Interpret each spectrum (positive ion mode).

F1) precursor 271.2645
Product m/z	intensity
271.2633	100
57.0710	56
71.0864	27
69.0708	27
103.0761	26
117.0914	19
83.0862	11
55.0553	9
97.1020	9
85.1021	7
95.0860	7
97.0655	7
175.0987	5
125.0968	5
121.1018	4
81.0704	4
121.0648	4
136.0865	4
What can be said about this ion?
C17H35O2+; most likely C17H34O2 as [M+H]+. No structure assigned. Confidence 0.95. It comes off at 87.1 min.
Annotated peaks: 271.2633 precursor | 125.0968 C8H13O+ | 121.1018 C9H13+ | 117.0914 C6H13O2+ | 103.0761 C5H11O2+ | 97.1020 C7H13+ | 97.0655 C6H9O+ | 95.0860 C7H11+ | 85.1021 C6H13+ | 83.0862 C6H11+ | 81.0704 C6H9+ | 71.0864 C5H11+ | 69.0708 C5H9+ | 57.0710 C4H9+ | 55.0553 C4H7+
Structure candidates for C17H34O2 [M+H]+, most likely first: 37% Methyl hexadecanoate, CCCCCCCCCCCCCCCC(=O)OC | 63% none of these

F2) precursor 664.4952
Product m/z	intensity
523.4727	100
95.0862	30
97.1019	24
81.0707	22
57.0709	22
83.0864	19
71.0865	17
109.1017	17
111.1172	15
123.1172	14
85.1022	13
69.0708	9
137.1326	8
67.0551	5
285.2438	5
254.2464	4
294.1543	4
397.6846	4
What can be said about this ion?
Level 3: PE 30:0 | C35H70NO8P | [M+H]+. Only the total of carbons and double bonds is known. It comes off at 87.1 min.
Annotated peaks: 285.2438 C17H33O3+ | 137.1326 C10H17+ | 123.1172 C9H15+ | 111.1172 C8H15+ | 109.1017 C8H13+ | 97.1019 C7H13+ | 95.0862 C7H11+ | 85.1022 C6H13+ | 83.0864 C6H11+ | 81.0707 C6H9+ | 71.0865 C5H11+ | 69.0708 C5H9+ | 67.0551 C5H7+ | 57.0709 C4H9+

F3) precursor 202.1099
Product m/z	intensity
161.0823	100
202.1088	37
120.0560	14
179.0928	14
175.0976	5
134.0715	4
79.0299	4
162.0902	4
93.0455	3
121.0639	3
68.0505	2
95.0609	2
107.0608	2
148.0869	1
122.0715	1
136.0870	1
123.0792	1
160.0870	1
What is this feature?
Composition C10H12N5+; not identified further. Confidence 0.99. It comes off at 87.0 min.
Annotated peaks: 202.1088 precursor | 161.0823 C8H9N4+ | 134.0715 C7H8N3+ | 120.0560 C6H6N3+ | 79.0299 C4H3N2+

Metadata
Organism or sample type: Streptomyces coelicolor
Mass spectrometer: Diones UltiMate 3000
Preparation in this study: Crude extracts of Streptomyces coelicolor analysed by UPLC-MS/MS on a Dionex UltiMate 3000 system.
Project: Streptomyces data August 2019
